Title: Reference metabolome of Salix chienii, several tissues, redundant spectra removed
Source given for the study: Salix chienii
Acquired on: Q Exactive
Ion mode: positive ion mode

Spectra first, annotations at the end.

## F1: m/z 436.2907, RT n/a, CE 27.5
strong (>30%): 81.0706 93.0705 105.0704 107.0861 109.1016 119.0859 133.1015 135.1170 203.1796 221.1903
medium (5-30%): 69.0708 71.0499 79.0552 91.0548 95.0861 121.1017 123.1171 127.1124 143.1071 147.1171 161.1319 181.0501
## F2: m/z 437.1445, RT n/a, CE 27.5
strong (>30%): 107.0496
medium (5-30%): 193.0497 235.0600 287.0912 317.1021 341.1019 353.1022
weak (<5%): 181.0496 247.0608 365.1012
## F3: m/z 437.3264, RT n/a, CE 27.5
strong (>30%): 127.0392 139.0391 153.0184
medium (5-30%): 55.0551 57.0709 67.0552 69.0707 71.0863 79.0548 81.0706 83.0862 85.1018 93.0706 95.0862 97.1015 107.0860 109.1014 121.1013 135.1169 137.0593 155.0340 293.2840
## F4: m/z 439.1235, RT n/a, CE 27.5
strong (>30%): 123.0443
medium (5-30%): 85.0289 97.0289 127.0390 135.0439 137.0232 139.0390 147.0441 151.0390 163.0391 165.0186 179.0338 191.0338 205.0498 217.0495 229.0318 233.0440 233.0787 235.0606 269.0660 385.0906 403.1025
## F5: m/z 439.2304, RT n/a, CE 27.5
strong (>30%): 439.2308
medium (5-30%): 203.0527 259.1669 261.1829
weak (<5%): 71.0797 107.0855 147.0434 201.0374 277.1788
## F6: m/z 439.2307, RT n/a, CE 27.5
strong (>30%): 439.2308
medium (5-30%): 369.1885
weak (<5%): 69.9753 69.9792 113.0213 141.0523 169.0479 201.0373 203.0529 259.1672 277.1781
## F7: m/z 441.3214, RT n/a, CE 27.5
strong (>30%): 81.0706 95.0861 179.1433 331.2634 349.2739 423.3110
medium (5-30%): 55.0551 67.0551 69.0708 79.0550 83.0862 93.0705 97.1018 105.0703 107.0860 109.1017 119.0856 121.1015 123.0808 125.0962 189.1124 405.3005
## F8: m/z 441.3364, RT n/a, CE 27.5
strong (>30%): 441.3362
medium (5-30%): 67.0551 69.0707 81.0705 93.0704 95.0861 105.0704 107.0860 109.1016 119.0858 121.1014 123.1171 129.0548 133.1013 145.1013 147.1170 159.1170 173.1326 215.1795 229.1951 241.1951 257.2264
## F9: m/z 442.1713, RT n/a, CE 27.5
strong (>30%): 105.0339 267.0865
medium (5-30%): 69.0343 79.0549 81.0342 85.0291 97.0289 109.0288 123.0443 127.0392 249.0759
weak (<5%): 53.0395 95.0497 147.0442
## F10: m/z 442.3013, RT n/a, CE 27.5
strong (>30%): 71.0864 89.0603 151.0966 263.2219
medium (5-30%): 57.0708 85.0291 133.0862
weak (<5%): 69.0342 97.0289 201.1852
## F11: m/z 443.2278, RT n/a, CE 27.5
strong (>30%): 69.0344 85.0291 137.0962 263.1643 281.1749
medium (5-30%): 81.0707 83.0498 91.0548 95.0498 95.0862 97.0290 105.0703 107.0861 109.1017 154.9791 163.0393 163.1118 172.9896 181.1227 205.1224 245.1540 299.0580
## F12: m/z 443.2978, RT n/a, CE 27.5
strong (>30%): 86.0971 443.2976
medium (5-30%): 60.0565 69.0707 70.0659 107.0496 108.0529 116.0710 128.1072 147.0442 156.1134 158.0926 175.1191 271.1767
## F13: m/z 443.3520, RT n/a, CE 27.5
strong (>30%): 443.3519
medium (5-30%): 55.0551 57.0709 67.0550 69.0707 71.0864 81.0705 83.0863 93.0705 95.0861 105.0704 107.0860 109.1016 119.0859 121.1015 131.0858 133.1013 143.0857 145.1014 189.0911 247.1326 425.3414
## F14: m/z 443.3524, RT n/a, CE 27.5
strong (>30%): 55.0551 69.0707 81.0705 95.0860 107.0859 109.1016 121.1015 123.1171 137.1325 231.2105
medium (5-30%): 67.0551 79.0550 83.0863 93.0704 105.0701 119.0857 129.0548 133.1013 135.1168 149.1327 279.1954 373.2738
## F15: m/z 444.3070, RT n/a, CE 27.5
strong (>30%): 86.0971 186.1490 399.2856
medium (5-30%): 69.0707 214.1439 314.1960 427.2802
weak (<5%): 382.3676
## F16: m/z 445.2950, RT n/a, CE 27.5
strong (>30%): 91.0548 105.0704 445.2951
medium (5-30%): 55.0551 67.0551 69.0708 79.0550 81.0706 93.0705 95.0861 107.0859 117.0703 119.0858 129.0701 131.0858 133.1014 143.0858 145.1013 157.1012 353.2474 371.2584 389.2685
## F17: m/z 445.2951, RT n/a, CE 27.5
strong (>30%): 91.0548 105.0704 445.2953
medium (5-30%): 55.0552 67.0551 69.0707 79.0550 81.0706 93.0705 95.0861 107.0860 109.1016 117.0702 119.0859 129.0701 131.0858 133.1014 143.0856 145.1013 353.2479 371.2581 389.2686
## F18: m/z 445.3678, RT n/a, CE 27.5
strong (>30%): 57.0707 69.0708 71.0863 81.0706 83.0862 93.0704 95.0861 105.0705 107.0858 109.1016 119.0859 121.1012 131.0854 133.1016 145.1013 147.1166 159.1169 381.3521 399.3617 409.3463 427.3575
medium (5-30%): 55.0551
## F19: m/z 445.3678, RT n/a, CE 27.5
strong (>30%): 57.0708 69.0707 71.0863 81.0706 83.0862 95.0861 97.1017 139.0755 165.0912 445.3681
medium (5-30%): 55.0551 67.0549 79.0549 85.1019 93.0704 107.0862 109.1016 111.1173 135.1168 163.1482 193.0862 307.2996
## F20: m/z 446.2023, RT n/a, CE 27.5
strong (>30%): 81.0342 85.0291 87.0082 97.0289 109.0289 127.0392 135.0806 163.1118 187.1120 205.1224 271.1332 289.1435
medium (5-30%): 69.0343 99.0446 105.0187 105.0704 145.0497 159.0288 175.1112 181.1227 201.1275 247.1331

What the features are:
F1 (436.2907): Ion C21H42NO8+, likely [M+NH4]+ of C21H38O8; structure open.
F2 (437.1445): Peaks explained: 353.1022 C20H17O6+, 341.1019 C19H17O6+, 317.1021 C17H17O6+, 287.0912 C16H15O5+, 193.0497 C10H9O4+, 107.0496 C7H7O+. [M+H]+, C21H24O10, c1(O)cc(O)c(C2OC(CO)C(O)C(O)C2O)c(O)c1C(=O)CCc1ccc(O)cc1, Nothofagin [level 2] The isomer Phloridzin (O=C(CCc1ccc(O)cc1)c1c(O)cc(O)cc1OC1OC(CO)C(O)C(O)C1O) fits about as well. Belongs to Phenylpropanoids and polyketides > Linear 1,3-diarylpropanoids.
F3 (437.3264): Peaks explained: 153.0184 C7H5O4+, 127.0392 C6H7O3+. The ion is C26H45O5+.
F4 (439.1235): Ion C20H23O11+, likely [M+H]+ of C20H22O11; structure open.
F5 (439.2304): Fragments: 261.1829 C15H26NaO2+, 259.1669 C15H24NaO2+, 203.0527 C6H12NaO6+. Ion C21H36NaO8+, likely [M+Na]+ of C21H36O8; structure open. Likely class: Prenol lipids.
F6 (439.2307): Ion C21H36NaO8+, likely [M+Na]+ of C21H36O8; structure open.
F7 (441.3214): Ion C25H45O6+, likely [M+H]+ of C25H44O6; structure open.
Ranked candidates for C25H44O6 [M+H]+: 2,3-dihydroxypropyl (Z)-9,10-diacetyloctadec-9-enoate, CCCCCCCCC(C(C)=O)=C(CCCCCCCC(=O)OCC(O)CO)C(C)=O, p=11%; not listed, p=89%
F8 (441.3364): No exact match. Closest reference: Eburicoic acid, C=C(CCC(C(=O)O)C1CCC2(C)C3=C(CCC12C)C1(C)CCC(O)C(C)(C)C1CC3)C(C)C ([M+H]+ 471.3833), shifted by -30.0470 (-C2H6). Ion C29H45O3+, neutral C29H44O3. The scaffold is a hypothesis.
F9 (442.1713): Main product ions: 267.0865 C13H15O6+, 249.0759 C13H13O5+, 105.0339 C7H5O+. Ion C20H28NO10+, likely [M+NH4]+ of C20H24O10; structure open.
F10 (442.3013): Ion C20H44NO9+, likely [M+NH4]+ of C20H40O9; structure open.
Ranked candidates for C20H40O9 [M+NH4]+: CCCCCCCCOCCOCCOCCOC1OC(CO)C(O)C(O)C1O (in silico), p=19%; not listed, p=81%
F11 (443.2278): Main product ions: 281.1749 C16H25O4+, 263.1643 C16H23O3+, 137.0962 C9H13O+, 85.0291 C4H5O2+. The ion is C22H35O9+.
F12 (443.2978): Ion C20H39N6O5+, likely [M+H]+ of C20H38N6O5; structure open.
Ranked candidates for C20H38N6O5 [M+H]+: Leupeptin acid, CC(=O)NC(CC(C)C)C(=O)NC(CC(C)C)C(=O)NC(CCCN=C(N)N)C(=O)O, p=30%; not listed, p=70%
F13 (443.3520): Ion C29H47O3+, likely [M+H]+ of C29H46O3; structure open.
F14 (443.3524): Assigned ions: 109.1016 C8H13+, 107.0859 C8H11+, 95.0860 C7H11+, 81.0705 C6H9+. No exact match. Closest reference: 4,5,9,9,13,20,20-heptamethyl-24-oxahexacyclo[17.3.2.0<1,18>.0<4,17>.0<5,14>.0< 8,13>]tetracos-10-yl acetate, CC(=O)OC1CCC2(C)C(CCC3(C)C2CCC2C4C5OCC4(CCC5(C)C)CCC23C)C1(C)C ([M+H]+ 485.3989), shifted by -42.0470 (-C3H6). Formula C29H46O3, [M+H]+. The formula is firmer than the structure.
F15 (444.3070): Ion C22H42N3O6+, likely [M+NH4]+ of C22H38N2O6; structure open. Likely class: Peptidomimetics.
Ranked candidates for C22H38N2O6 [M+NH4]+: Angolide, CCC(C)C1N=C(O)C(C(C)C)OC(=O)C(C(C)CC)N=C(O)C(C(C)C)OC1=O, p=34%; CC(C)C1OC(=O)C(C(C)C)N(C)C(=O)C(C(C)C)OC(=O)C(C(C)C)N(C)C1=O, p=12%; not listed, p=54%
F16 (445.2950): The ion is C27H41O5+.
F17 (445.2951): The ion is C27H41O5+.
F18 (445.3678): Level 3: related to the [M+H-H2O]+ ion of cholestan-6-oxo-3,5-diol (LMST01010126), CC(C)CCCC(C)C1CCC2C3CC(=O)C4(O)CC(O)CCC4(C)C3CCC12C, with +C2H4O (+44.0262 Da). That gives C29H49O3+. The link is tentative.
F19 (445.3678): The ion is C29H49O3+.
F20 (446.2023): Ion C20H32NO10+, likely [M+NH4]+ of C20H28O10; structure open.
